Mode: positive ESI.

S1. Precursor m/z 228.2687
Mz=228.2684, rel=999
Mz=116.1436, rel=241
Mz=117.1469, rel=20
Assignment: The ion is C15H34N+. RT 289 s.
Peak formulas, by exact mass: m/z 228.2684 C15H34N+ (precursor); m/z 116.1436 C7H18N+

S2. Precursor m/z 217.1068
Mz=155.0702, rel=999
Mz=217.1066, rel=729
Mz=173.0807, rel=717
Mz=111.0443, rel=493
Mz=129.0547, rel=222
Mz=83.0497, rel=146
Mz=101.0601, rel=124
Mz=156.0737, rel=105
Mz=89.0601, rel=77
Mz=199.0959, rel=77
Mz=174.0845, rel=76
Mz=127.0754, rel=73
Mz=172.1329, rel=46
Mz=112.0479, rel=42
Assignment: The ion is C10H17O5+. RT 290 s.
Peak formulas, by exact mass: m/z 217.1066 C10H17O5+ (precursor); m/z 199.0959 C10H15O4+; m/z 173.0807 C8H13O4+; m/z 155.0702 C8H11O3+; m/z 129.0547 C6H9O3+; m/z 127.0754 C7H11O2+; m/z 111.0443 C6H7O2+; m/z 101.0601 C5H9O2+; m/z 89.0601 C4H9O2+; m/z 83.0497 C5H7O+

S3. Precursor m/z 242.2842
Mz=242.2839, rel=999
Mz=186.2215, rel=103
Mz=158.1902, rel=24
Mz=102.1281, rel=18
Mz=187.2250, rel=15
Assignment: The ion is C16H36N+. RT 292 s.
Peak formulas, by exact mass: m/z 242.2839 C16H36N+ (precursor); m/z 186.2215 C12H28N+; m/z 158.1902 C10H24N+; m/z 102.1281 C6H16N+

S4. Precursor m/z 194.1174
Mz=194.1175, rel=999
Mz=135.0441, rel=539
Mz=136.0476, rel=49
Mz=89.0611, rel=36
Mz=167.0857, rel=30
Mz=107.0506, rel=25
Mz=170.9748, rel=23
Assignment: The ion is C11H16NO2+. RT 292 s.
Peak formulas, by exact mass: m/z 194.1175 C11H16NO2+ (precursor); m/z 135.0441 C8H7O2+; m/z 107.0506 C7H7O+

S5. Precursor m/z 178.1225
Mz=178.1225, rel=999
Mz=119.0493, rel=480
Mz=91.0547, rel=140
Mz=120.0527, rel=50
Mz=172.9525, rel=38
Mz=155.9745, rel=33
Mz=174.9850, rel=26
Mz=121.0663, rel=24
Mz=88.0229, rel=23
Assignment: The ion is C11H16NO+. RT 294 s.
Peak formulas, by exact mass: m/z 178.1225 C11H16NO+ (precursor); m/z 121.0663 C8H9O+; m/z 119.0493 C8H7O+; m/z 91.0547 C7H7+

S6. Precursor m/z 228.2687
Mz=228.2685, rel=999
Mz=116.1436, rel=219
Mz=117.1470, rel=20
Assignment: The ion is C15H34N+. Likely class: Organonitrogen compounds. RT 295 s.
Peak formulas, by exact mass: m/z 228.2685 C15H34N+ (precursor); m/z 116.1436 C7H18N+

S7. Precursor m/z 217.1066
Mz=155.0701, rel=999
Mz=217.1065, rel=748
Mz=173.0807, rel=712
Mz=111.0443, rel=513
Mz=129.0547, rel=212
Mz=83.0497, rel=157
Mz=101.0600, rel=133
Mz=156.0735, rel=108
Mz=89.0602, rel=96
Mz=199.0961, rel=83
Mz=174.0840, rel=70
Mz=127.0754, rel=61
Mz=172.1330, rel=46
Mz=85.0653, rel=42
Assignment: The ion is C10H17O5+. RT 295 s.
Peak formulas, by exact mass: m/z 217.1065 C10H17O5+ (precursor); m/z 199.0961 C10H15O4+; m/z 173.0807 C8H13O4+; m/z 155.0701 C8H11O3+; m/z 129.0547 C6H9O3+; m/z 127.0754 C7H11O2+; m/z 111.0443 C6H7O2+; m/z 101.0600 C5H9O2+; m/z 89.0602 C4H9O2+; m/z 85.0653 C5H9O+; m/z 83.0497 C5H7O+

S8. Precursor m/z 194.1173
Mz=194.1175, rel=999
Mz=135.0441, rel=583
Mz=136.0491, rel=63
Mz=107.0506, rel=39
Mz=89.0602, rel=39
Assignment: The ion is C11H16NO2+. RT 298 s.
Peak formulas, by exact mass: m/z 194.1175 C11H16NO2+ (precursor); m/z 135.0441 C8H7O2+; m/z 107.0506 C7H7O+

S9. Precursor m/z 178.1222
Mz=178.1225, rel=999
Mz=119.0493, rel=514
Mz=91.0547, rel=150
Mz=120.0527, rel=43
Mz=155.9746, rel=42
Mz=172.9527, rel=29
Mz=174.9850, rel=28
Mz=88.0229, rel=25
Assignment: The ion is C11H16NO+. RT 299 s.
Peak formulas, by exact mass: m/z 178.1225 C11H16NO+ (precursor); m/z 119.0493 C8H7O+; m/z 91.0547 C7H7+

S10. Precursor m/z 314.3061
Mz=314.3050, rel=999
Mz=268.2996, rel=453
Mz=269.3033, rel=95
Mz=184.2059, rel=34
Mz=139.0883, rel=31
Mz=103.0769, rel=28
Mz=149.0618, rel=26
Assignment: C19H40NO2+; most likely C19H39NO2 as [M+H]+. No structure assigned. RT 299 s.
Peak formulas, by exact mass: m/z 314.3050 C19H40NO2+ (precursor); m/z 268.2996 C18H38N+; m/z 184.2059 C12H26N+; m/z 103.0769 C5H11O2+

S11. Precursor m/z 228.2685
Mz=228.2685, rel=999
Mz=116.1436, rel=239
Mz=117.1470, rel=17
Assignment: The ion is C15H34N+. RT 300 s.
Peak formulas, by exact mass: m/z 228.2685 C15H34N+ (precursor); m/z 116.1436 C7H18N+

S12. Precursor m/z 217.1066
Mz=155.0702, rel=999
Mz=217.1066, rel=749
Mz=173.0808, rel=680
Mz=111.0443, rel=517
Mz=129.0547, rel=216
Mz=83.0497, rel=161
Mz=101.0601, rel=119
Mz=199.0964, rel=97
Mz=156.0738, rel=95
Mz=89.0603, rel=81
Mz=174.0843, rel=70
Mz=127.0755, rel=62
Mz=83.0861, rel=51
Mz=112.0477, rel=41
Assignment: The ion is C10H17O5+. RT 301 s.
Peak formulas, by exact mass: m/z 217.1066 C10H17O5+ (precursor); m/z 199.0964 C10H15O4+; m/z 173.0808 C8H13O4+; m/z 155.0702 C8H11O3+; m/z 129.0547 C6H9O3+; m/z 127.0755 C7H11O2+; m/z 111.0443 C6H7O2+; m/z 101.0601 C5H9O2+; m/z 89.0603 C4H9O2+; m/z 83.0861 C6H11+; m/z 83.0497 C5H7O+

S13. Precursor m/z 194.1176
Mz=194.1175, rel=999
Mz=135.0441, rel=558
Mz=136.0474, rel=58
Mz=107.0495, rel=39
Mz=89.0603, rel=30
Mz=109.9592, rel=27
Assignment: The ion is C11H16NO2+. RT 304 s.
Peak formulas, by exact mass: m/z 194.1175 C11H16NO2+ (precursor); m/z 135.0441 C8H7O2+; m/z 107.0495 C7H7O+

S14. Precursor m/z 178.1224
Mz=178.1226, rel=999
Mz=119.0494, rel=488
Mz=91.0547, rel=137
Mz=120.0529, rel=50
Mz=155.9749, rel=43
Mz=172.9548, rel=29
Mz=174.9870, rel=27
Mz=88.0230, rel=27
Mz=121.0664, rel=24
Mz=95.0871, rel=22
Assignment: The ion is C11H16NO+. RT 305 s.
Peak formulas, by exact mass: m/z 178.1226 C11H16NO+ (precursor); m/z 121.0664 C8H9O+; m/z 119.0494 C8H7O+; m/z 95.0871 C7H11+; m/z 91.0547 C7H7+

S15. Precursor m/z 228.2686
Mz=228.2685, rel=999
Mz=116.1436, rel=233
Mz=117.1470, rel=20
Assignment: The ion is C15H34N+. RT 305 s.
Peak formulas, by exact mass: m/z 228.2685 C15H34N+ (precursor); m/z 116.1436 C7H18N+

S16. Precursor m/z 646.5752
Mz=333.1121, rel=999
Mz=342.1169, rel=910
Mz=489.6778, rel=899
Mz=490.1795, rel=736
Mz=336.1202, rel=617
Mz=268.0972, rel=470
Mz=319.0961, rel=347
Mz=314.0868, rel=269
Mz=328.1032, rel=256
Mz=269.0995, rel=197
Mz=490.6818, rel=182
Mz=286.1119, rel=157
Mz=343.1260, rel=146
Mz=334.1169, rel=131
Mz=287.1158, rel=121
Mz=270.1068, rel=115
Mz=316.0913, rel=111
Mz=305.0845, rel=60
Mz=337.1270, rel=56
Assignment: Unassigned. RT 306 s.

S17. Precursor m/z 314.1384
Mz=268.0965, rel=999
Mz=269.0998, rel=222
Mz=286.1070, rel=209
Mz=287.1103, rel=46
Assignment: Coumarin 314, CCOC(=O)c1cc2cc3c4c(c2oc1=O)CCCN4CCC3; C18H19NO4, [M+H]+. No standard was run. Likely class: Coumarins and derivatives. RT 307 s.
Chance of each structure for C18H19NO4 [M+H]+: Coumarin 314, CCOC(=O)c1cc2cc3c4c(c2oc1=O)CCCN4CCC3 0.93; other 0.07
Peak formulas, by exact mass: m/z 286.1070 C16H16NO4+; m/z 268.0965 C16H14NO3+

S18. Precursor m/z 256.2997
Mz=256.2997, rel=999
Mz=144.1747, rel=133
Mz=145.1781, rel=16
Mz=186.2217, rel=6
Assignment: The ion is C17H38N+. RT 308 s.
Peak formulas, by exact mass: m/z 256.2997 C17H38N+ (precursor); m/z 186.2217 C12H28N+; m/z 144.1747 C9H22N+

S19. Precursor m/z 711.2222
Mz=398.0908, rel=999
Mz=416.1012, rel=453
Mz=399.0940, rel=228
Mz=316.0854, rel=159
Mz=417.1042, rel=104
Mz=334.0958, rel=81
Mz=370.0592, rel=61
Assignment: Unknown. RT 308 s.

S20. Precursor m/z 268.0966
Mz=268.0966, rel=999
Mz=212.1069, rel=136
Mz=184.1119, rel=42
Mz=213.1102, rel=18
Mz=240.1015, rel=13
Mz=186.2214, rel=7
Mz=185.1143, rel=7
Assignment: The ion is C16H14NO3+. Likely class: Coumarins and derivatives. RT 312 s.
Chance of each structure for C16H15NO4 [M+H-H2O]+: Coumarin 343, O=C(O)c1cc2cc3c4c(c2oc1=O)CCCN4CCC3 0.30; other 0.70
Peak formulas, by exact mass: m/z 268.0966 C16H14NO3+ (precursor); m/z 240.1015 C15H14NO2+; m/z 212.1069 C14H14NO+; m/z 184.1119 C13H14N+

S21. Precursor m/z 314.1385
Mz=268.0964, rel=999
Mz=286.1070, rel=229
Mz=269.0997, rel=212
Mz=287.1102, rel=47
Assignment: Coumarin 314, CCOC(=O)c1cc2cc3c4c(c2oc1=O)CCCN4CCC3; C18H19NO4, [M+H]+. No standard was run. Likely class: Coumarins and derivatives. RT 312 s.
Chance of each structure for C18H19NO4 [M+H]+: Coumarin 314, CCOC(=O)c1cc2cc3c4c(c2oc1=O)CCCN4CCC3 0.94; other 0.06
Peak formulas, by exact mass: m/z 286.1070 C16H16NO4+; m/z 268.0964 C16H14NO3+

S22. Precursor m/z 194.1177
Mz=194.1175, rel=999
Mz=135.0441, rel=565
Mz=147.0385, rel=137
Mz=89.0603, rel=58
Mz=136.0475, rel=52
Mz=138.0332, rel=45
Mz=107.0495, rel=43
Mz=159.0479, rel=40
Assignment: The ion is C11H16NO2+. RT 313 s.
Peak formulas, by exact mass: m/z 194.1175 C11H16NO2+ (precursor); m/z 135.0441 C8H7O2+; m/z 107.0495 C7H7O+

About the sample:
MS platform: Q Exactive
Preparation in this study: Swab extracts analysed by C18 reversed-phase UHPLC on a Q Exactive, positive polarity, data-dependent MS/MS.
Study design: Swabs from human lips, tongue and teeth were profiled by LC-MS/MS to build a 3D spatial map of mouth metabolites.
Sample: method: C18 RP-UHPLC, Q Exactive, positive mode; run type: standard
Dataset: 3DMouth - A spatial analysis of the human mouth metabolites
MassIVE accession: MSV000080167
